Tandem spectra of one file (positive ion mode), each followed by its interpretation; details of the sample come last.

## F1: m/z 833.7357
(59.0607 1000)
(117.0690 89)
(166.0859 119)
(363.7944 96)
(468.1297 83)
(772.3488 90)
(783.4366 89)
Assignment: Ion formula C51H97N2O6+; adduct and structure open. This ion alone may not settle the call.
Annotated peaks: m/z 59.0607 C2H7N2+; m/z 117.0690 C9H9+; m/z 166.0859 C9H12NO2+

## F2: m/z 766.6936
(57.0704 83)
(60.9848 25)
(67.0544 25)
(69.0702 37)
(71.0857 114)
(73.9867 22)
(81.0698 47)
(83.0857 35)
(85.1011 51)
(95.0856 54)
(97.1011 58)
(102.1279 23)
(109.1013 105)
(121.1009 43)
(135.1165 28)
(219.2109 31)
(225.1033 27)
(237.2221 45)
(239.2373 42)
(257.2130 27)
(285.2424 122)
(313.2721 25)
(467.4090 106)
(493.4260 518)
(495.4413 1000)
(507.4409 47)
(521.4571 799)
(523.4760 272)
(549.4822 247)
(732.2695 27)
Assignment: Lipid: TG 44:1 (C47H88O6, [M+NH4]+).
Annotated peaks: m/z 57.0704 C4H9+; m/z 71.0857 C5H11+; m/z 81.0698 C6H9+; m/z 85.1011 C6H13+; m/z 95.0856 C7H11+; m/z 97.1011 C7H13+; m/z 109.1013 C8H13+; m/z 121.1009 C9H13+; m/z 237.2221 C16H29O+; m/z 239.2373 C16H31O+; m/z 285.2424 C17H33O3+; m/z 467.4090 C29H55O4+; m/z 493.4260 C31H57O4+; m/z 495.4413 C31H59O4+; m/z 507.4409 C32H59O4+; m/z 521.4571 C33H61O4+

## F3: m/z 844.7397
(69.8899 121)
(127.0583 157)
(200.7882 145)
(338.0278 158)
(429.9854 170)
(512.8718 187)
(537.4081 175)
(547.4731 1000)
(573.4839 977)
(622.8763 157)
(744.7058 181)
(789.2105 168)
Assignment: Lipid: TG 50:4 (C53H94O6, [M+NH4]+).
Annotated peaks: m/z 547.4731 C35H63O4+

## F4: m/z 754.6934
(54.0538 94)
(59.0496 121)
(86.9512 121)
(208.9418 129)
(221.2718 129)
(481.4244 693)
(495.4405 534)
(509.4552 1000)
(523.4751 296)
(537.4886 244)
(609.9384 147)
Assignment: Level 3: TG 43:0 | C46H88O6 | [M+NH4]+.
Annotated peaks: m/z 59.0496 C3H7O+; m/z 481.4244 C30H57O4+; m/z 495.4405 C31H59O4+; m/z 509.4552 C32H61O4+; m/z 523.4751 C33H63O4+; m/z 537.4886 C34H65O4+

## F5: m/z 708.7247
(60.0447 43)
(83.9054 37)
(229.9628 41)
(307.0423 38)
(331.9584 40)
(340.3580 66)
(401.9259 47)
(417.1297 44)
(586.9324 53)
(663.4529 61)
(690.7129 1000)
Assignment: Likely formula C46H93NO3 ([M+H]+, ion C46H94NO3+). Likely class: Sphingolipids.
Annotated peaks: m/z 60.0447 C2H6NO+; m/z 340.3580 C22H46NO+; m/z 690.7129 C46H92NO2+ (H2O lost)

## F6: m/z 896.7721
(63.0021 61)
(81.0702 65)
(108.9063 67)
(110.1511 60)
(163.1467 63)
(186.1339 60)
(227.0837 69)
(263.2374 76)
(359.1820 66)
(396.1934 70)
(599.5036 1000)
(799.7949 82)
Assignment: Lipid: TG 54:6 (C57H98O6, [M+NH4]+).
Annotated peaks: m/z 81.0702 C6H9+; m/z 263.2374 C18H31O+; m/z 599.5036 C39H67O4+

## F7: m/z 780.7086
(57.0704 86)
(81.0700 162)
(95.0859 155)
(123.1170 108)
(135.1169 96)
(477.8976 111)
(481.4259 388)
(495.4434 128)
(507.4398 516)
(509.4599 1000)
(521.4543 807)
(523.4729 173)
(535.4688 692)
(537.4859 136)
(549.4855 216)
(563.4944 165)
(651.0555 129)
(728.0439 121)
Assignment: [M+NH4]+ of TG 45:1, C48H90O6 (rule-based lipid annotation).
Annotated peaks: m/z 57.0704 C4H9+; m/z 81.0700 C6H9+; m/z 95.0859 C7H11+; m/z 123.1170 C9H15+; m/z 135.1169 C10H15+; m/z 481.4259 C30H57O4+; m/z 495.4434 C31H59O4+; m/z 507.4398 C32H59O4+; m/z 523.4729 C33H63O4+; m/z 537.4859 C34H65O4+; m/z 563.4944 C35H65NO4+•

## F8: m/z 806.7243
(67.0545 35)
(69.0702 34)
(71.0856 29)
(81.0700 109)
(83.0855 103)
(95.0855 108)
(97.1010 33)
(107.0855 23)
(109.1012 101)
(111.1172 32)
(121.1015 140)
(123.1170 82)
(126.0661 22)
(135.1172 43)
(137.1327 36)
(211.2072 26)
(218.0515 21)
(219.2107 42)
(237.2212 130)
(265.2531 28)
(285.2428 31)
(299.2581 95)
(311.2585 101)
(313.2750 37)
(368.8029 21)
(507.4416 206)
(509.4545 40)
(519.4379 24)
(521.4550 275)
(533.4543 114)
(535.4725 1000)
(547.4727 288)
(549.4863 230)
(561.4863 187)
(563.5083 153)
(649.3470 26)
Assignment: triacylglycerol; TG 47:2; C50H92O6; [M+NH4]+.
Annotated peaks: m/z 81.0700 C6H9+; m/z 83.0855 C6H11+; m/z 95.0855 C7H11+; m/z 109.1012 C8H13+; m/z 121.1015 C9H13+; m/z 123.1170 C9H15+; m/z 135.1172 C10H15+; m/z 219.2107 C16H27+; m/z 237.2212 C16H29O+; m/z 299.2581 C18H35O3+; m/z 311.2585 C19H35O3+; m/z 507.4416 C32H59O4+; m/z 521.4550 C33H61O4+; m/z 535.4725 C34H63O4+; m/z 547.4727 C35H63O4+; m/z 549.4863 C35H65O4+; m/z 561.4863 C36H65O4+

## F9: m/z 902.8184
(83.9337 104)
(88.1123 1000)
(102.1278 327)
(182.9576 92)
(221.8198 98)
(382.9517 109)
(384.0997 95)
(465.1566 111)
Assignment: Ion formula C57H108NO6+; adduct and structure open. Likely class: Glycerolipids.

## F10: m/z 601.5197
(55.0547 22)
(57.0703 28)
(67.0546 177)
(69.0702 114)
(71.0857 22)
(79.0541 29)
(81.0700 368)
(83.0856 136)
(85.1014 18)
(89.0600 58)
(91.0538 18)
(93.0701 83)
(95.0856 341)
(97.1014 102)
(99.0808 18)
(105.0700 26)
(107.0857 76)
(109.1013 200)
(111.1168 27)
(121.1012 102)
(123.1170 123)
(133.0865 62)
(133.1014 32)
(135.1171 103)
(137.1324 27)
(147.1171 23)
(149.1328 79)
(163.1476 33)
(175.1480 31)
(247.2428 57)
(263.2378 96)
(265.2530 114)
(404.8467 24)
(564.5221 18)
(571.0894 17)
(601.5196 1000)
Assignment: Ion formula C39H69O4+; adduct and structure open. Likely class: Glycerolipids.
Annotated peaks: m/z 55.0547 C4H7+; m/z 57.0703 C4H9+; m/z 67.0546 C5H7+; m/z 69.0702 C5H9+; m/z 71.0857 C5H11+; m/z 79.0541 C6H7+; m/z 81.0700 C6H9+; m/z 83.0856 C6H11+; m/z 85.1014 C6H13+; m/z 91.0538 C7H7+; m/z 93.0701 C7H9+; m/z 95.0856 C7H11+; m/z 97.1014 C7H13+; m/z 99.0808 C6H11O+; m/z 105.0700 C8H9+; m/z 107.0857 C8H11+; m/z 109.1013 C8H13+; m/z 111.1168 C8H15+; m/z 121.1012 C9H13+; m/z 123.1170 C9H15+; m/z 133.1014 C10H13+; m/z 135.1171 C10H15+; m/z 137.1324 C10H17+; m/z 147.1171 C11H15+; m/z 149.1328 C11H17+; m/z 163.1476 C12H19+; m/z 175.1480 C13H19+; m/z 247.2428 C18H31+; m/z 263.2378 C18H31O+; m/z 265.2530 C18H33O+; m/z 601.5196 precursor

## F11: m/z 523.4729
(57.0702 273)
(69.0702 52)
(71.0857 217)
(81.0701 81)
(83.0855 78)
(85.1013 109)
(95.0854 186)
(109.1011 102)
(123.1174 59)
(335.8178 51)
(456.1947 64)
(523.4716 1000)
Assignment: Ion formula C33H63O4+; adduct and structure open. Likely class: Glycerolipids.
Annotated peaks: m/z 57.0702 C4H9+; m/z 69.0702 C5H9+; m/z 71.0857 C5H11+; m/z 81.0701 C6H9+; m/z 83.0855 C6H11+; m/z 85.1013 C6H13+; m/z 95.0854 C7H11+; m/z 109.1011 C8H13+; m/z 123.1174 C9H15+; m/z 523.4716 precursor

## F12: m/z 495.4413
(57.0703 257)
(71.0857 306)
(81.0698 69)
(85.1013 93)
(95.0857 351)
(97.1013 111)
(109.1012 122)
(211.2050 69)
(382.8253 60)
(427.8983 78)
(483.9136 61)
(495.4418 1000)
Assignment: Ion formula C31H59O4+; adduct and structure open. Likely class: Glycerolipids.
Annotated peaks: m/z 57.0703 C4H9+; m/z 71.0857 C5H11+; m/z 81.0698 C6H9+; m/z 85.1013 C6H13+; m/z 95.0857 C7H11+; m/z 97.1013 C7H13+; m/z 109.1012 C8H13+; m/z 211.2050 C14H27O+; m/z 495.4418 precursor

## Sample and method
Organism or sample type: Homo sapiens
Acquired on: Thermo Q Exactive Orbitrap
Preparation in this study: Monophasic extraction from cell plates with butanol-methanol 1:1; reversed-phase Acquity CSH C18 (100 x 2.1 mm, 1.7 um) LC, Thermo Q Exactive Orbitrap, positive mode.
Material: prostate cancer cells
Genotype: wild type control
Strain: 22Rv1
Extract: butanol-methanol 1:1
Run details: condition: 22rv1_CTL
Dataset: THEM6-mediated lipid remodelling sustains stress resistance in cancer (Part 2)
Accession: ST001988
